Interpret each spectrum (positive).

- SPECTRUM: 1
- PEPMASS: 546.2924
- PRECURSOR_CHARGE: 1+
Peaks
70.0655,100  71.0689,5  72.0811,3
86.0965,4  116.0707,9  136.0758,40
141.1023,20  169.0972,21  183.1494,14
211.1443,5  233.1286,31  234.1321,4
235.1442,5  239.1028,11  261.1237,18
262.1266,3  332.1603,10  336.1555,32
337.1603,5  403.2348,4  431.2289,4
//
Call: Likely formula C27H39N5O7 ([M+H]+, ion C27H40N5O7+). Likely class: Polypeptides. Retention 2.2 min.
Peak formulas, by exact mass: 70.0655 = C4H8N+ | 86.0965 = C5H12N+ | 116.0707 = C5H10NO2+ | 136.0758 = C8H10NO+ | 141.1023 = C7H13N2O+ | 169.0972 = C8H13N2O2+ | 183.1494 = C10H19N2O+ | 211.1443 = C11H19N2O2+ | 233.1286 = C13H17N2O2+ | 235.1442 = C13H19N2O2+ | 239.1028 = C11H15N2O4+ | 261.1237 = C14H17N2O3+ | 332.1603 = C17H22N3O4+ | 336.1555 = C16H22N3O5+ | 403.2348 = C21H31N4O4+ | 431.2289 = C22H31N4O5+

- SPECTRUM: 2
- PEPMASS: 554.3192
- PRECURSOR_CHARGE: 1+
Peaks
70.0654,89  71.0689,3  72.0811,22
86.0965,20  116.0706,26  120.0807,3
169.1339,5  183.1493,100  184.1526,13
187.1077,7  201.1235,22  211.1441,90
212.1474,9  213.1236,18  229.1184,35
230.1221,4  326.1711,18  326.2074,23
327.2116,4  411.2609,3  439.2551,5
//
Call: Likely formula C26H43N5O8 ([M+H]+, ion C26H44N5O8+). Likely class: Polypeptides. Retention 2.3 min.
Peak formulas, by exact mass: 70.0654 = C4H8N+ | 72.0811 = C4H10N+ | 86.0965 = C5H12N+ | 116.0706 = C5H10NO2+ | 169.1339 = C9H17N2O+ | 183.1493 = C10H19N2O+ | 187.1077 = C8H15N2O3+ | 201.1235 = C9H17N2O3+ | 211.1441 = C11H19N2O2+ | 213.1236 = C10H17N2O3+ | 229.1184 = C10H17N2O4+ | 326.1711 = C15H24N3O5+ | 326.2074 = C16H28N3O4+ | 439.2551 = C21H35N4O6+

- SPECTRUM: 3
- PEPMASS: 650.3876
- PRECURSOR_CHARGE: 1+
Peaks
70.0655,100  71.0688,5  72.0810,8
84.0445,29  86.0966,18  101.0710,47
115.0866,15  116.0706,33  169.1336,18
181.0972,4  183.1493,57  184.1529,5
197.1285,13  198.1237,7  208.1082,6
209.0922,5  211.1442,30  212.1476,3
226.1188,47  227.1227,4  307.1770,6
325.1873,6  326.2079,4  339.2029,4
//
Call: Ion formula C31H52N7O8+; adduct and structure open. Retention 2.3 min.
Peak formulas, by exact mass: 70.0655 = C4H8N+ | 72.0810 = C4H10N+ | 84.0445 = C4H6NO+ | 86.0966 = C5H12N+ | 101.0710 = C4H9N2O+ | 115.0866 = C5H11N2O+ | 116.0706 = C5H10NO2+ | 169.1336 = C9H17N2O+ | 181.0972 = C9H13N2O2+ | 183.1493 = C10H19N2O+ | 197.1285 = C10H17N2O2+ | 198.1237 = C9H16N3O2+ | 208.1082 = C10H14N3O2+ | 209.0922 = C10H13N2O3+ | 211.1442 = C11H19N2O2+ | 226.1188 = C10H16N3O3+ | 307.1770 = C15H23N4O3+ | 325.1873 = C15H25N4O4+ | 326.2079 = C16H28N3O4+

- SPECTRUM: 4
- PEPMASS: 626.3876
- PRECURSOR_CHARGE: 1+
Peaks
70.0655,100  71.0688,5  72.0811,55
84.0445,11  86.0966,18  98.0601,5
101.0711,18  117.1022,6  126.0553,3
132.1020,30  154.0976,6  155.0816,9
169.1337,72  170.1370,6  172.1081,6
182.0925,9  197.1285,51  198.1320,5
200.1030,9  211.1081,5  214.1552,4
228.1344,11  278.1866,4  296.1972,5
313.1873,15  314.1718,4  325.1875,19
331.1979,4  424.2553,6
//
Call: Likely formula C29H51N7O8 ([M+H]+, ion C29H52N7O8+). Likely class: Carboxylic acids and derivatives. Retention 2.4 min.
Peak formulas, by exact mass: 70.0655 = C4H8N+ | 72.0811 = C4H10N+ | 84.0445 = C4H6NO+ | 86.0966 = C5H12N+ | 98.0601 = C5H8NO+ | 101.0711 = C4H9N2O+ | 117.1022 = C5H13N2O+ | 132.1020 = C6H14NO2+ | 154.0976 = C7H12N3O+ | 155.0816 = C7H11N2O2+ | 169.1337 = C9H17N2O+ | 172.1081 = C7H14N3O2+ | 182.0925 = C8H12N3O2+ | 197.1285 = C10H17N2O2+ | 200.1030 = C8H14N3O3+ | 211.1081 = C10H15N2O3+ | 214.1552 = C10H20N3O2+ | 228.1344 = C10H18N3O3+ | 296.1972 = C15H26N3O3+ | 313.1873 = C14H25N4O4+ | 325.1875 = C15H25N4O4+ | 424.2553 = C20H34N5O5+

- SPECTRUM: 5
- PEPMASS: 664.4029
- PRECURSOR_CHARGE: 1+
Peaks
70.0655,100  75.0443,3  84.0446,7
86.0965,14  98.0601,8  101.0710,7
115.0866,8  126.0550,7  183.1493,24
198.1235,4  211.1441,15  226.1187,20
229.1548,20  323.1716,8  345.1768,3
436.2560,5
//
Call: Likely formula C32H53N7O8 ([M+H]+, ion C32H54N7O8+). Likely class: Polypeptides. Retention 2.4 min.
Peak formulas, by exact mass: 70.0655 = C4H8N+ | 84.0446 = C4H6NO+ | 86.0965 = C5H12N+ | 98.0601 = C5H8NO+ | 101.0710 = C4H9N2O+ | 115.0866 = C5H11N2O+ | 126.0550 = C6H8NO2+ | 183.1493 = C10H19N2O+ | 211.1441 = C11H19N2O2+ | 226.1187 = C10H16N3O3+ | 229.1548 = C11H21N2O3+ | 323.1716 = C15H23N4O4+ | 436.2560 = C21H34N5O5+

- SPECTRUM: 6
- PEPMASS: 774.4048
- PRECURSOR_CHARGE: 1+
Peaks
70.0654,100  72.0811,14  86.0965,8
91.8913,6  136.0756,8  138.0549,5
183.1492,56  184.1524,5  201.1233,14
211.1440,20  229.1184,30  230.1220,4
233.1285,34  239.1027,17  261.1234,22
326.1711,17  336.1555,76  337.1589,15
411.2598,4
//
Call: Likely formula C37H55N7O11 ([M+H]+, ion C37H56N7O11+). Likely class: Polypeptides. Retention 2.4 min.
Peak formulas, by exact mass: 70.0654 = C4H8N+ | 72.0811 = C4H10N+ | 86.0965 = C5H12N+ | 136.0756 = C8H10NO+ | 138.0549 = C7H8NO2+ | 183.1492 = C10H19N2O+ | 201.1233 = C9H17N2O3+ | 211.1440 = C11H19N2O2+ | 229.1184 = C10H17N2O4+ | 233.1285 = C13H17N2O2+ | 239.1027 = C11H15N2O4+ | 261.1234 = C14H17N2O3+ | 326.1711 = C15H24N3O5+ | 336.1555 = C16H22N3O5+

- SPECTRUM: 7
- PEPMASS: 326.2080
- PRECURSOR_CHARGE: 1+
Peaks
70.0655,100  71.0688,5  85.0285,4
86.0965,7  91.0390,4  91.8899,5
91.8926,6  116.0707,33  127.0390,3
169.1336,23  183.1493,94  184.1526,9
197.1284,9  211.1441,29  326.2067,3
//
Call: Likely formula C16H27N3O4 ([M+H]+, ion C16H28N3O4+). Likely class: Carboxylic acids and derivatives. Retention 2.5 min.
Possible structures for C16H27N3O4 [M+H]+ (probability): Pro-Leu-Pro, CC(C)CC(NC(=O)C1CCCN1)C(=O)N1CCCC1C(=O)O, p=0.21 | Pro-Ile-Pro, CCC(C)C(NC(=O)C1CCCN1)C(=O)N1CCCC1C(=O)O, p=0.18 | something else, p=0.61
Peak formulas, by exact mass: 70.0655 = C4H8N+ | 85.0285 = C4H5O2+ | 86.0965 = C5H12N+ | 116.0707 = C5H10NO2+ | 169.1336 = C9H17N2O+ | 183.1493 = C10H19N2O+ | 197.1284 = C10H17N2O2+ | 211.1441 = C11H19N2O2+ | 326.2067 = precursor

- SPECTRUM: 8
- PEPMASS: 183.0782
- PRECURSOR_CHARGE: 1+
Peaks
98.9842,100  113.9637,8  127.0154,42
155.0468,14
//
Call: Best structure, with high confidence: Triethyl phosphate, CCOP(=O)(OCC)OCC (C6H15O4P, [M+H]+). Likely class: Organic phosphoric acids and derivatives. Retention 2.5 min.
Possible structures for C6H15O4P [M+H]+ (probability): Triethyl phosphate, CCOP(=O)(OCC)OCC, p=0.98 | something else, p=0.02
Peak formulas, by exact mass: 98.9842 = H4O4P+ | 127.0154 = C2H8O4P+ | 155.0468 = C4H12O4P+

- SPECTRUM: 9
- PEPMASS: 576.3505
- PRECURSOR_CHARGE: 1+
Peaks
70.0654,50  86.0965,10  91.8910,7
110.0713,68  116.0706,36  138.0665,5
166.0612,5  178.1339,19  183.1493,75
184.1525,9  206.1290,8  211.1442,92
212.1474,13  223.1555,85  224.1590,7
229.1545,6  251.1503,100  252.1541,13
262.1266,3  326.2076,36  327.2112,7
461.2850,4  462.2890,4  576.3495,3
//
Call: Likely formula C28H45N7O6 ([M+H]+, ion C28H46N7O6+). Likely class: Polypeptides. Retention 2.5 min.
Possible structures for C28H45N7O6 [M+H]+ (probability): CC(C)CC(NC(=O)C1CCCN1C(=O)C(CC(C)C)NC(=O)C(N)Cc1cnc[nH]1)C(=O)N1CCCC1C(=O)O, p=0.30 | CC(C)CC(N)C(=O)NC(Cc1cnc[nH]1)C(=O)N1CCCC1C(=O)NC(CC(C)C)C(=O)N1CCCC1C(=O)O (in silico), p=0.04 | something else, p=0.66
Peak formulas, by exact mass: 70.0654 = C4H8N+ | 86.0965 = C5H12N+ | 110.0713 = C5H8N3+ | 116.0706 = C5H10NO2+ | 138.0665 = C6H8N3O+ | 166.0612 = C7H8N3O2+ | 178.1339 = C10H16N3+ | 183.1493 = C10H19N2O+ | 206.1290 = C11H16N3O+ | 211.1442 = C11H19N2O2+ | 223.1555 = C11H19N4O+ | 229.1545 = C11H21N2O3+ | 251.1503 = C12H19N4O2+ | 326.2076 = C16H28N3O4+ | 576.3495 = precursor

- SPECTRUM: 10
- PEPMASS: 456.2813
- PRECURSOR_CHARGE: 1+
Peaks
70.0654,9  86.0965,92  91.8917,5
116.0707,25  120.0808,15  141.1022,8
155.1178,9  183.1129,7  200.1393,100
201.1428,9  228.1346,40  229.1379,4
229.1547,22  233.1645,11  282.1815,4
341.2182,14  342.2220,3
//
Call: Likely formula C21H37N5O6 ([M+H]+, ion C21H38N5O6+). Retention 2.6 min.
Peak formulas, by exact mass: 70.0654 = C4H8N+ | 86.0965 = C5H12N+ | 116.0707 = C5H10NO2+ | 120.0808 = C8H10N+ | 141.1022 = C7H13N2O+ | 155.1178 = C8H15N2O+ | 183.1129 = C9H15N2O2+ | 200.1393 = C9H18N3O2+ | 228.1346 = C10H18N3O3+ | 229.1547 = C11H21N2O3+ | 233.1645 = C14H21N2O+ | 341.2182 = C16H29N4O4+

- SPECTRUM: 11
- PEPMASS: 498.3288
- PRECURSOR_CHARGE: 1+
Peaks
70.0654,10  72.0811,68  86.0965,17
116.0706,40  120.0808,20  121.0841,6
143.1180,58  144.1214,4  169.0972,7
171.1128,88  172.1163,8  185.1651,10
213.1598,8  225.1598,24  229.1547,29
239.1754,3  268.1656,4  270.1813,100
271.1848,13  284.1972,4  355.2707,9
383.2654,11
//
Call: Likely formula C24H43N5O6 ([M+H]+, ion C24H44N5O6+). Retention 2.6 min.
Peak formulas, by exact mass: 70.0654 = C4H8N+ | 72.0811 = C4H10N+ | 86.0965 = C5H12N+ | 116.0706 = C5H10NO2+ | 120.0808 = C8H10N+ | 143.1180 = C7H15N2O+ | 169.0972 = C8H13N2O2+ | 171.1128 = C8H15N2O2+ | 185.1651 = C10H21N2O+ | 213.1598 = C11H21N2O2+ | 225.1598 = C12H21N2O2+ | 229.1547 = C11H21N2O3+ | 268.1656 = C13H22N3O3+ | 270.1813 = C13H24N3O3+ | 284.1972 = C14H26N3O3+ | 355.2707 = C18H35N4O3+ | 383.2654 = C19H35N4O4+

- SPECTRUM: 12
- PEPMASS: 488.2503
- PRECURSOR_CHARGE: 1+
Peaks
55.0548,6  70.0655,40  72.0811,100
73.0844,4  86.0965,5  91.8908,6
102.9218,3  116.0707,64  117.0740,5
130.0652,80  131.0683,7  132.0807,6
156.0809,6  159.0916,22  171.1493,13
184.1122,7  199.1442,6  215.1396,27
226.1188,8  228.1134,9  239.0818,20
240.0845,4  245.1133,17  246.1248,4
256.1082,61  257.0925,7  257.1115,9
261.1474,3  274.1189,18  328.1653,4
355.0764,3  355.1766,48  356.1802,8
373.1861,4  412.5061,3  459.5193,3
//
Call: Likely formula C24H33N5O6 ([M+H]+, ion C24H34N5O6+). Likely class: Carboxylic acids and derivatives. Retention 2.7 min.
Possible structures for C24H33N5O6 [M+H]+ (probability): CC(C)C(NC(=O)C(CO)NC(=O)C(N)Cc1c[nH]c2ccccc12)C(=O)N1CCCC1C(=O)O (in silico), p=0.09 | CC(C)C(NC(=O)C(Cc1c[nH]c2ccccc12)NC(=O)C(N)CO)C(=O)N1CCCC1C(=O)O (in silico), p=0.03 | something else, p=0.88
Peak formulas, by exact mass: 55.0548 = C4H7+ | 70.0655 = C4H8N+ | 72.0811 = C4H10N+ | 86.0965 = C5H12N+ | 116.0707 = C5H10NO2+ | 130.0652 = C9H8N+ | 132.0807 = C9H10N+ | 156.0809 = C11H10N+ | 159.0916 = C10H11N2+ | 171.1493 = C9H19N2O+ | 184.1122 = C13H14N+ | 199.1442 = C10H19N2O2+ | 215.1396 = C10H19N2O3+ | 226.1188 = C10H16N3O3+ | 228.1134 = C13H14N3O+ | 239.0818 = C14H11N2O2+ | 245.1133 = C10H17N2O5+ | 256.1082 = C14H14N3O2+ | 257.0925 = C14H13N2O3+ | 274.1189 = C14H16N3O3+ | 355.1766 = C19H23N4O3+

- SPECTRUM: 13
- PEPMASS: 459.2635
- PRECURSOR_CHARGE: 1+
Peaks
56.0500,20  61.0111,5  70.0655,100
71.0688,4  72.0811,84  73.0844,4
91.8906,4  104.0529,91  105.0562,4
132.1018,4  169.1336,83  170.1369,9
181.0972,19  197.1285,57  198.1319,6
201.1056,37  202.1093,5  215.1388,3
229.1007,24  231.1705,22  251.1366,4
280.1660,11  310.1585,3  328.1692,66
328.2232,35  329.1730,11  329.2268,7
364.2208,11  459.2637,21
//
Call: Likely formula C21H38N4O5S ([M+H]+, ion C21H39N4O5S+). Likely class: Carboxylic acids and derivatives. Retention 2.7 min.
Peak formulas, by exact mass: 56.0500 = C3H6N+ | 61.0111 = C2H5S+ | 70.0655 = C4H8N+ | 72.0811 = C4H10N+ | 104.0529 = C4H10NS+ | 132.1018 = C6H14NO2+ | 169.1336 = C9H17N2O+ | 181.0972 = C9H13N2O2+ | 197.1285 = C10H17N2O2+ | 201.1056 = C9H17N2OS+ | 231.1705 = C11H23N2O3+ | 280.1660 = C14H22N3O3+ | 328.1692 = C15H26N3O3S+ | 328.2232 = C16H30N3O4+ | 459.2637 = precursor

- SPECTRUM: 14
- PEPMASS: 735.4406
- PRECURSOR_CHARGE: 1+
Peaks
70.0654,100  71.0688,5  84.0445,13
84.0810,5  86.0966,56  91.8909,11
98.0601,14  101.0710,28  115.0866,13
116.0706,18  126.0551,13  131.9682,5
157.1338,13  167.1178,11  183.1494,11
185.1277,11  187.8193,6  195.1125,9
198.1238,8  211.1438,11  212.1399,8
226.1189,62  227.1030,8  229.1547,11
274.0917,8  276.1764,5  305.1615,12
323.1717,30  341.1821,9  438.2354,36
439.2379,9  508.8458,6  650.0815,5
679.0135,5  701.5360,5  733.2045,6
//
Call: Likely formula C35H58N8O9 ([M+H]+, ion C35H59N8O9+). Likely class: Polypeptides. Retention 2.7 min.
Peak formulas, by exact mass: 70.0654 = C4H8N+ | 84.0445 = C4H6NO+ | 84.0810 = C5H10N+ | 86.0966 = C5H12N+ | 98.0601 = C5H8NO+ | 101.0710 = C4H9N2O+ | 115.0866 = C5H11N2O+ | 116.0706 = C5H10NO2+ | 126.0551 = C6H8NO2+ | 157.1338 = C8H17N2O+ | 167.1178 = C9H15N2O+ | 183.1494 = C10H19N2O+ | 185.1277 = C9H17N2O2+ | 195.1125 = C10H15N2O2+ | 198.1238 = C9H16N3O2+ | 211.1438 = C11H19N2O2+ | 212.1399 = C10H18N3O2+ | 226.1189 = C10H16N3O3+ | 227.1030 = C10H15N2O4+ | 229.1547 = C11H21N2O3+ | 274.0917 = C11H16NO7+ | 305.1615 = C15H21N4O3+ | 323.1717 = C15H23N4O4+ | 341.1821 = C15H25N4O5+ | 438.2354 = C20H32N5O6+

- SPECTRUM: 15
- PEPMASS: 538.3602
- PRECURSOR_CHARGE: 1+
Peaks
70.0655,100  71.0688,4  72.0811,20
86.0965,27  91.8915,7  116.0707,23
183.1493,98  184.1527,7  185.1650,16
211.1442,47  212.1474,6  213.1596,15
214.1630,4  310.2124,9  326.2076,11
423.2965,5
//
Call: Likely formula C27H47N5O6 ([M+H]+, ion C27H48N5O6+). Likely class: Polypeptides. Retention 2.8 min.
Peak formulas, by exact mass: 70.0655 = C4H8N+ | 72.0811 = C4H10N+ | 86.0965 = C5H12N+ | 116.0707 = C5H10NO2+ | 183.1493 = C10H19N2O+ | 185.1650 = C10H21N2O+ | 211.1442 = C11H19N2O2+ | 213.1596 = C11H21N2O2+ | 310.2124 = C16H28N3O3+ | 326.2076 = C16H28N3O4+ | 423.2965 = C22H39N4O4+

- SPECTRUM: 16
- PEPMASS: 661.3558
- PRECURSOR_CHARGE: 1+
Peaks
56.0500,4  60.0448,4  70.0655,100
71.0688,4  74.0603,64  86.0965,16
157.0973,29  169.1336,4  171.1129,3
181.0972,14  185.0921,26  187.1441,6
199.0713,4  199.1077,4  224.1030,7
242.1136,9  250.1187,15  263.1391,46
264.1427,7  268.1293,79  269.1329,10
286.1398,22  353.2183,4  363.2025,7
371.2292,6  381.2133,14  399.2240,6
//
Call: Likely formula C32H48N6O9 ([M+H]+, ion C32H49N6O9+). Likely class: Polypeptides. Retention 2.8 min.
Peak formulas, by exact mass: 70.0655 = C4H8N+ | 74.0603 = C3H8NO+ | 86.0965 = C5H12N+ | 157.0973 = C7H13N2O2+ | 169.1336 = C9H17N2O+ | 181.0972 = C9H13N2O2+ | 185.0921 = C8H13N2O3+ | 187.1441 = C9H19N2O2+ | 224.1030 = C10H14N3O3+ | 242.1136 = C10H16N3O4+ | 250.1187 = C12H16N3O3+ | 263.1391 = C14H19N2O3+ | 268.1293 = C12H18N3O4+ | 286.1398 = C12H20N3O5+ | 371.2292 = C17H31N4O5+ | 381.2133 = C18H29N4O5+ | 399.2240 = C18H31N4O6+

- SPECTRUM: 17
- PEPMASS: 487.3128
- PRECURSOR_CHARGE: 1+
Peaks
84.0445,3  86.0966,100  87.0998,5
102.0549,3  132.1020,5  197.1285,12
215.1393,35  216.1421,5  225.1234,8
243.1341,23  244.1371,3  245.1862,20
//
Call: Ion formula C23H43N4O7+; adduct and structure open. Retention 2.9 min.
Peak formulas, by exact mass: 86.0966 = C5H12N+ | 132.1020 = C6H14NO2+ | 197.1285 = C10H17N2O2+ | 215.1393 = C10H19N2O3+ | 225.1234 = C11H17N2O3+ | 243.1341 = C11H19N2O4+ | 245.1862 = C12H25N2O3+

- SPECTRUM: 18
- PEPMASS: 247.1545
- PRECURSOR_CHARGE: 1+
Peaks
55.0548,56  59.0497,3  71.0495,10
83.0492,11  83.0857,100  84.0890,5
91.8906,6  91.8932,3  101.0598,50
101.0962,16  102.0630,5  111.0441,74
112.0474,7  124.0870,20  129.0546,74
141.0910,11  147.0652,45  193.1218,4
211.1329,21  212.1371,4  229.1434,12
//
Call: Likely formula C12H22O5 ([M+H]+, ion C12H23O5+). Retention 3.0 min.
Possible structures for C12H22O5 [M+H]+ (probability): 6-(6-hydroxyhexoxy)-6-oxohexanoic acid, O=C(O)CCCCC(=O)OCCCCCCO (in silico), p=0.06 | 6-(3-hydroxyhexoxy)-6-oxohexanoic acid, CCCC(O)CCOC(=O)CCCCC(=O)O, p=0.06 | 6-(4-hydroxyhexoxy)-6-oxohexanoic acid, CCC(O)CCCOC(=O)CCCCC(=O)O, p=0.04 | 6-(2-hydroxyhexoxy)-6-oxohexanoic acid, CCCCC(O)COC(=O)CCCCC(=O)O, p=0.04 | something else, p=0.80
Peak formulas, by exact mass: 55.0548 = C4H7+ | 71.0495 = C4H7O+ | 83.0492 = C5H7O+ | 83.0857 = C6H11+ | 101.0598 = C5H9O2+ | 101.0962 = C6H13O+ | 111.0441 = C6H7O2+ | 129.0546 = C6H9O3+ | 141.0910 = C8H13O2+ | 147.0652 = C6H11O4+ | 211.1329 = C12H19O3+ | 229.1434 = C12H21O4+

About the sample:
Source: Homo sapiens
MS platform: Q Exactive
Material: human milk
Accession: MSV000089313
